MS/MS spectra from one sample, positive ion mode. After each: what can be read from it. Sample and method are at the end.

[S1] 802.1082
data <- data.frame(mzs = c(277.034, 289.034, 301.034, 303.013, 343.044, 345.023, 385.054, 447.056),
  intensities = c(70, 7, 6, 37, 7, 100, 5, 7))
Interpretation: Ion C34H28NO22+, likely [M+NH4]+ of C34H24O22; structure open. Likely class: Tannins. (p = 0.98). RT = 2.7 min.
Peak assignments: 447.056: C20H15O12+; 385.054: C19H13O9+; 345.023: C16H9O9+; 343.044: C17H11O8+; 301.034: C15H9O7+; 289.034: C14H9O7+; 277.034: C13H9O7+
Chance of each structure for C34H24O22 [M+NH4]+: Pedunculagin, O=C1OCC2OC(O)C3OC(=O)c4cc(O)c(O)c(O)c4-c4c(cc(O)c(O)c4O)C(=O)OC3C2OC(=O)c2cc(O)c(O)c(O)c2-c2c1cc(O)c(O)c2O: 53%; Casuariin, O=C1OCC(O)C(C2OC(=O)c3cc(O)c(O)c(O)c3-c3c(O)c(O)c(O)c4c3C(=O)OC2C4O)OC(=O)c2cc(O)c(O)c(O)c2-c2c1cc(O)c(O)c2O: 8%; none of these: 39%

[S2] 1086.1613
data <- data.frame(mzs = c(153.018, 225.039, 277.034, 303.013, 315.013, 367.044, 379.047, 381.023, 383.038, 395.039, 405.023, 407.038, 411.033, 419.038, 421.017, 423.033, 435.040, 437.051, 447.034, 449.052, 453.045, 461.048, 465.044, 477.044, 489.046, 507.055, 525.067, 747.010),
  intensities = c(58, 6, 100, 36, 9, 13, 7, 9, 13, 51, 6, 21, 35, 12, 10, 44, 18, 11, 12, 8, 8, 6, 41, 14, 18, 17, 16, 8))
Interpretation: Ion C46H40NO30+, likely [M+NH4]+ of C46H36O30; structure open. Likely class: Tannins. (p = 0.91). RT = 3.5 min.
Peak assignments: 507.055: C25H15O12+; 489.046: C25H13O11+; 477.044: C24H13O11+; 465.044: C23H13O11+; 453.045: C22H13O11+; 449.052: C23H13O10+; 437.051: C22H13O10+; 435.040: C15H15O15+; 423.033: C21H11O10+; 411.033: C20H11O10+; 407.038: C21H11O9+; 395.039: C20H11O9+; 383.038: C19H11O9+; 367.044: C19H11O8+; 277.034: C13H9O7+; 225.039: C10H9O6+; 153.018: C7H5O4+

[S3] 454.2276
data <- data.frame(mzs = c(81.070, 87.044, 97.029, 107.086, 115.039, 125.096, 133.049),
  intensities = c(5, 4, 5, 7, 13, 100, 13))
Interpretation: Ion C19H36NO11+, likely [M+NH4]+ of C19H32O11; structure open. Likely class: Fatty Acyls. (p = 0.96). RT = 3.6 min.
Peak assignments: 133.049: C5H9O4+; 125.096: C8H13O+; 115.039: C5H7O3+; 107.086: C8H11+; 97.029: C5H5O2+; 87.044: C4H7O2+; 81.070: C6H9+
Chance of each structure for C19H32O11 [M+NH4]+: CC(=O)CCC=C(C)COC1OC(COC2OCC(O)(CO)C2O)C(O)C(O)C1O (in silico): 15%; none of these: 85%

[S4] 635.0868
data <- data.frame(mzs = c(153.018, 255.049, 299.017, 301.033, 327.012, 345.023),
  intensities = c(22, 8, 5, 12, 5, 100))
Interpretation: Ion C27H23O18+, likely [M+H]+ of C27H22O18; structure open. Likely class: Tannins. (p = 0.95). RT = 3.7 min.
Peak assignments: 345.023: C16H9O9+; 301.033: C15H9O7+; 255.049: C11H11O7+; 153.018: C7H5O4+
Chance of each structure for C27H22O18 [M+H]+: Punicacortein A, O=C(OC(CO)C(O)C1OC(=O)c2cc(O)c(O)c(O)c2-c2c(O)c(O)c(O)c3c2C(=O)OC1C3O)c1cc(O)c(O)c(O)c1: 6%; Punicacortein B, O=C(OCC(O)C(O)C1OC(=O)c2cc(O)c(O)c(O)c2-c2c(O)c(O)c(O)c3c2C(=O)OC1C3O)c1cc(O)c(O)c(O)c1: 5%; Corilagin, O=C(OC1OC2COC(=O)c3cc(O)c(O)c(O)c3-c3c(cc(O)c(O)c3O)C(=O)OC(C2O)C1O)c1cc(O)c(O)c(O)c1: 3%; none of these: 86%

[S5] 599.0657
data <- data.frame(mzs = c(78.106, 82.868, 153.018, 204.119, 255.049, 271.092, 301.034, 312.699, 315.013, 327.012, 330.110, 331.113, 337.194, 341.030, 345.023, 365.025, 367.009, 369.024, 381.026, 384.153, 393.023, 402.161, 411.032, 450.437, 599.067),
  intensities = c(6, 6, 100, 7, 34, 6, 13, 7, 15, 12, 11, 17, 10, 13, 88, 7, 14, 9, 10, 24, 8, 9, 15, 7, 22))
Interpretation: The ion is C27H19O16+. (p = 0.97). RT = 3.7 min.
Peak assignments: 599.067: C27H19O16+ (precursor); 341.030: C17H9O8+; 301.034: C15H9O7+; 255.049: C11H11O7+; 153.018: C7H5O4+

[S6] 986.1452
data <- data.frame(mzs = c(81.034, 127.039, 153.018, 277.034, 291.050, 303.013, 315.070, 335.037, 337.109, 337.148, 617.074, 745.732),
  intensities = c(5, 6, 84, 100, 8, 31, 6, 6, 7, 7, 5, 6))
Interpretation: Ion C42H36NO27+, likely [M+NH4]+ of C42H32O27; structure open. Likely class: Tannins. (p = 0.92). RT = 3.8 min.
Peak assignments: 291.050: C14H11O7+; 277.034: C13H9O7+; 153.018: C7H5O4+; 127.039: C6H7O3+; 81.034: C5H5O+
Chance of each structure for C42H32O27 [M+NH4]+: COC(=O)c1cc(O)c(O)c(O)c1Oc1cc(C(=O)OC2OC3COC(=O)c4cc(O)c(O)c(O)c4-c4c(cc(O)c(O)c4O)C(=O)OC3C(OC(=O)c3cc(O)c(O)c(O)c3)C2O)cc(O)c1O (in silico): 9%; COC(=O)CC1C(=O)OC2C3COC(=O)c4cc(O)c(O)c(O)c4-c4c(cc(O)c(O)c4O)C(=O)OC2C(OC(=O)c2cc(O)c(O)c4c2C1C(O)C(=O)O4)C(OC(=O)c1cc(O)c(O)c(O)c1)O3: 5%; COC1OC2COC(=O)c3cc(O)c(O)c(O)c3-c3c(cc(O)c(O)c3O)C(=O)OC2C(OC(=O)c2cc(O)c(O)c(O)c2)C1OC(=O)c1cc(O)c(O)c(O)c1Oc1cc(C(=O)O)cc(O)c1O: 4%; none of these: 82%

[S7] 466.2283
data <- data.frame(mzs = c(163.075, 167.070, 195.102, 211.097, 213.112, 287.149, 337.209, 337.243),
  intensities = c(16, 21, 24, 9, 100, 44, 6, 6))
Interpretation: Ion C20H36NO11+, likely [M+NH4]+ of C20H32O11; structure open. (p = 0.97). RT = 3.9 min.
Peak assignments: 287.149: C14H23O6+; 213.112: C11H17O4+; 211.097: C11H15O4+; 195.102: C11H15O3+; 167.070: C9H11O3+; 163.075: C10H11O2+
Chance of each structure for C20H32O11 [M+NH4]+: COc1cc(CCCO)cc(OC)c1OC(CO)COC1OC(CO)C(O)C(O)C1O (in silico): 14%; COc1cc(OC(CO)COC2OC(CO)C(O)C(O)C2O)c(OC)cc1CCCO: 6%; none of these: 80%

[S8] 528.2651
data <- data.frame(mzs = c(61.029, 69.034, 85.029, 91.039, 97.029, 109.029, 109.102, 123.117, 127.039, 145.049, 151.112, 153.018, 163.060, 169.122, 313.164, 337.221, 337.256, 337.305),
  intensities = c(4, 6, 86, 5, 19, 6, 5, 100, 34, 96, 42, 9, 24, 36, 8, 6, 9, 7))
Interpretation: Ion C22H42NO13+, likely [M+NH4]+ of C22H38O13; structure open. (p = 0.95). RT = 4.0 min.
Peak assignments: 337.221: C16H33O7+; 169.122: C10H17O2+; 163.060: C6H11O5+; 153.018: C7H5O4+; 151.112: C10H15O+; 145.049: C6H9O4+; 127.039: C6H7O3+; 123.117: C9H15+; 109.102: C8H13+; 109.029: C6H5O2+; 97.029: C5H5O2+; 91.039: C3H7O3+; 85.029: C4H5O2+; 69.034: C4H5O+; 61.029: C2H5O2+

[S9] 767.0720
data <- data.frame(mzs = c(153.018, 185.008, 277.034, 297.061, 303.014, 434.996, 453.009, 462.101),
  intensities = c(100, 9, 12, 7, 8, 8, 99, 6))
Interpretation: The ion is C34H23O21+. (p = 0.94). RT = 4.0 min.
Peak assignments: 277.034: C13H9O7+; 185.008: C7H5O6+; 153.018: C7H5O4+

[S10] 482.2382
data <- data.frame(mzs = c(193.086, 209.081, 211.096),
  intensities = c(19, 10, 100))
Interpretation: Ion C24H36NO9+, likely [M+NH4]+ of C24H32O9; structure open. (p = 0.99). RT = 4.2 min.
Peak assignments: 211.096: C11H15O4+; 209.081: C11H13O4+; 193.086: C11H13O3+

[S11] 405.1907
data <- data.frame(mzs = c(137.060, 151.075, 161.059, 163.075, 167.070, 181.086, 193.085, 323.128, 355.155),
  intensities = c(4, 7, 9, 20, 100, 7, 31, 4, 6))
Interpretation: The ion is C22H29O7+. (p = 1.00). RT = 4.2 min.
Peak assignments: 355.155: C21H23O5+; 323.128: C20H19O4+; 193.085: C11H13O3+; 181.086: C10H13O3+; 167.070: C9H11O3+; 163.075: C10H11O2+; 161.059: C10H9O2+; 151.075: C9H11O2+; 137.060: C8H9O2+

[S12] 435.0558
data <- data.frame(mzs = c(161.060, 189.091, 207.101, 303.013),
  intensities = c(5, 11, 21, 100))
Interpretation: Tentative composition C19H15O12+. (p = 0.90). RT = 4.3 min.
Peak assignments: 161.060: C10H9O2+

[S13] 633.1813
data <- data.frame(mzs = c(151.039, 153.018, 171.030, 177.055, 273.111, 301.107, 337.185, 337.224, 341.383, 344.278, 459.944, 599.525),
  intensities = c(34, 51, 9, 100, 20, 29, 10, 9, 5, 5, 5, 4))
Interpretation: Ion C30H33O15+, likely [M+H]+ of C30H32O15; structure open. (p = 0.95). RT = 4.3 min.
Peak assignments: 301.107: C17H17O5+; 177.055: C10H9O3+; 153.018: C7H5O4+; 151.039: C8H7O3+

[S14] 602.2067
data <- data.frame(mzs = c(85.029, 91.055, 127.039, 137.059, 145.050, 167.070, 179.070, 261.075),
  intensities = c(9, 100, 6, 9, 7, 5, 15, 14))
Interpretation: Ion C26H36NO15+, likely [M+NH4]+ of C26H32O15; structure open. (p = 0.96). RT = 4.4 min.
Peak assignments: 261.075: C14H13O5+; 179.070: C10H11O3+; 167.070: C9H11O3+; 145.050: C6H9O4+; 137.059: C8H9O2+; 127.039: C6H7O3+; 91.055: C7H7+; 85.029: C4H5O2+

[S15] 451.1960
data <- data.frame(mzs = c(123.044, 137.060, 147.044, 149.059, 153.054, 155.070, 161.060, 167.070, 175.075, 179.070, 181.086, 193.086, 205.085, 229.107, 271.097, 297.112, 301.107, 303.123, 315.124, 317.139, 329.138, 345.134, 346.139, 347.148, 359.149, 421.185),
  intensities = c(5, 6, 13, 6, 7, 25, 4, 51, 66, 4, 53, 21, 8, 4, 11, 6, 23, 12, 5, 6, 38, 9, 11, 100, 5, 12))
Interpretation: Ion C23H31O9+, likely [M+H]+ of C23H30O9; structure open. (p = 0.91). RT = 4.4 min.
Peak assignments: 421.185: C22H29O8+; 359.149: C20H23O6+; 347.148: C19H23O6+; 345.134: C19H21O6+; 329.138: C19H21O5+; 317.139: C18H21O5+; 315.124: C18H19O5+; 303.123: C17H19O5+; 301.107: C17H17O5+; 271.097: C16H15O4+; 229.107: C11H17O5+; 205.085: C12H13O3+; 193.086: C11H13O3+; 181.086: C10H13O3+; 179.070: C10H11O3+; 175.075: C11H11O2+; 167.070: C9H11O3+; 161.060: C10H9O2+; 155.070: C8H11O3+; 153.054: C8H9O3+; 149.059: C9H9O2+; 147.044: C9H7O2+; 137.060: C8H9O2+; 123.044: C7H7O2+

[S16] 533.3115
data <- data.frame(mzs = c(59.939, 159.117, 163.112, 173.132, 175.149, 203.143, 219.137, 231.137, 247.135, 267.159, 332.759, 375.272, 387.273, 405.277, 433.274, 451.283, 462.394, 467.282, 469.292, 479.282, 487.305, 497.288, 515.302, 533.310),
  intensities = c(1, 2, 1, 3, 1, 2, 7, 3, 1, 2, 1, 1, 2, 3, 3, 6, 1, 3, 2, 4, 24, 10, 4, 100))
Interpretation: Ion C30H45O8+, likely [M+H]+ of C30H44O8; structure open. Likely class: Prenol lipids. (p = 0.92). RT = 4.6 min.
Peak assignments: 533.310: C30H45O8+ (precursor); 515.302: C30H43O7+; 497.288: C30H41O6+; 487.305: C29H43O6+; 479.282: C30H39O5+; 467.282: C29H39O5+; 451.283: C29H39O4+; 433.274: C29H37O3+; 387.273: C21H39O6+; 267.159: C15H23O4+; 231.137: C15H19O2+; 219.137: C14H19O2+; 203.143: C14H19O+; 175.149: C13H19+; 173.132: C13H17+; 163.112: C11H15O+; 159.117: C12H15+
Chance of each structure for C30H44O8 [M+H]+: CC1CCC2(C(=O)O)CCC3(C)C(=CCC4C5(C)CC(=O)OCC(CO)(C(=O)O)C5CCC43C)C2C1(C)O: 17%; none of these: 83%

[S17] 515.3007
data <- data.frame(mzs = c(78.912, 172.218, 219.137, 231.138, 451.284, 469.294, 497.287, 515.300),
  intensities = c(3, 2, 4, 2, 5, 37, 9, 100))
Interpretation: The ion is C30H43O7+. (p = 0.99). RT = 4.6 min.
Peak assignments: 515.300: C30H43O7+ (precursor); 469.294: C29H41O5+; 451.284: C29H39O4+; 231.138: C15H19O2+

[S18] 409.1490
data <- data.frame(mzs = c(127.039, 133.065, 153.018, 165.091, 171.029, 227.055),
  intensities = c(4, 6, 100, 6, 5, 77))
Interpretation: Ion C20H25O9+, likely [M+H]+ of C20H24O9; structure open. Likely class: Benzene and substituted derivatives. (p = 0.98). RT = 4.6 min.
Peak assignments: 227.055: C10H11O6+; 171.029: C7H7O5+; 165.091: C10H13O2+; 153.018: C7H5O4+; 133.065: C9H9O+; 127.039: C6H7O3+
Chance of each structure for C20H24O9 [M+H]+: COc1cc(CCCO)ccc1OC(CO)COC(=O)c1cc(O)c(O)c(O)c1 (in silico): 10%; none of these: 90%

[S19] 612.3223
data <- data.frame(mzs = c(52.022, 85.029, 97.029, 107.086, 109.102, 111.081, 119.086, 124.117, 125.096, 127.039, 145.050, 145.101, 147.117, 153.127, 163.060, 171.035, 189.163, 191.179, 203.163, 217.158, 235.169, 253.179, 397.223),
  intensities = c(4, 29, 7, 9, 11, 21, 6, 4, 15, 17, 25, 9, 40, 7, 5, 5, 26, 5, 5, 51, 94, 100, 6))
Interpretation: Ion C27H50NO14+, likely [M+NH4]+ of C27H46O14; structure open. (p = 0.97). RT = 4.7 min.
Peak assignments: 253.179: C15H25O3+; 235.169: C15H23O2+; 217.158: C15H21O+; 189.163: C14H21+; 163.060: C6H11O5+; 153.127: C10H17O+; 147.117: C11H15+; 145.101: C11H13+; 145.050: C6H9O4+; 127.039: C6H7O3+; 125.096: C8H13O+; 119.086: C9H11+; 111.081: C7H11O+; 109.102: C8H13+; 107.086: C8H11+; 97.029: C5H5O2+; 85.029: C4H5O2+

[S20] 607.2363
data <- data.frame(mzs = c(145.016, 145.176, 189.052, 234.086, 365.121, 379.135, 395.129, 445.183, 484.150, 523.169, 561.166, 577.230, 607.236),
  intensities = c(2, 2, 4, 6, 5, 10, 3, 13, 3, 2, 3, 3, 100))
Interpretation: Ion C28H40NaO13+, likely [M+Na]+ of C28H40O13; structure open. Likely class: Lignan glycosides. (p = 0.96). RT = 4.7 min.
Peak assignments: 607.236: C28H40NaO13+ (precursor); 445.183: C22H30NaO8+; 379.135: C17H24NaO8+; 365.121: C16H22NaO8+; 234.086: C11H15NaO4+•; 189.052: C9H10NaO3+
Chance of each structure for C28H40O13 [M+Na]+: COc1cc(CCCO)cc(OC)c1OC(CO)Cc1cc(OC)c(OC2OC(CO)C(O)C(O)C2O)c(OC)c1: 52%; none of these: 48%

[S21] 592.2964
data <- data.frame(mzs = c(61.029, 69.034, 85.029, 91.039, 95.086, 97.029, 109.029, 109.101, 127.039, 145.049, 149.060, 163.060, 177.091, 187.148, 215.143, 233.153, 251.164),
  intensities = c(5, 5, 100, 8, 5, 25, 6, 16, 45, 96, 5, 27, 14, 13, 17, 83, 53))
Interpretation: Ion C27H46NO13+, likely [M+NH4]+ of C27H42O13; structure open. Likely class: Prenol lipids. (p = 0.98). RT = 4.7 min.
Peak assignments: 251.164: C15H23O3+; 233.153: C15H21O2+; 215.143: C15H19O+; 187.148: C14H19+; 177.091: C11H13O2+; 163.060: C6H11O5+; 149.060: C9H9O2+; 145.049: C6H9O4+; 127.039: C6H7O3+; 109.101: C8H13+; 109.029: C6H5O2+; 97.029: C5H5O2+; 95.086: C7H11+; 91.039: C3H7O3+; 85.029: C4H5O2+; 69.034: C4H5O+; 61.029: C2H5O2+

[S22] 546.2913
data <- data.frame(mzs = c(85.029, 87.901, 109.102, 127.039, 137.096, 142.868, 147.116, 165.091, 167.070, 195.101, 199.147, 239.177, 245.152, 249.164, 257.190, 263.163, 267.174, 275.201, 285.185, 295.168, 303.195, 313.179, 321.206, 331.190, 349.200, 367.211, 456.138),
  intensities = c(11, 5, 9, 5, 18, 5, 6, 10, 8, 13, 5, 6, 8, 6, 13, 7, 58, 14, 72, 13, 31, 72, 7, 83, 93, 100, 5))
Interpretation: Ion C26H44NO11+, likely [M+NH4]+ of C26H40O11; structure open. (p = 0.99). RT = 4.8 min.
Peak assignments: 367.211: C20H31O6+; 349.200: C20H29O5+; 321.206: C19H29O4+; 303.195: C19H27O3+; 295.168: C20H23O2+; 285.185: C19H25O2+; 275.201: C18H27O2+; 267.174: C19H23O+; 263.163: C16H23O3+; 257.190: C18H25O+; 249.164: C19H21+; 199.147: C15H19+; 195.101: C11H15O3+; 167.070: C9H11O3+; 165.091: C10H13O2+; 147.116: C11H15+; 137.096: C9H13O+; 127.039: C6H7O3+; 109.102: C8H13+; 85.029: C4H5O2+

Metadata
Sample origin: Medinilla magnifica
Acquired on: Orbitrap Fusion
Material: stem
Setting: botanical garden, adult live plants
Dataset: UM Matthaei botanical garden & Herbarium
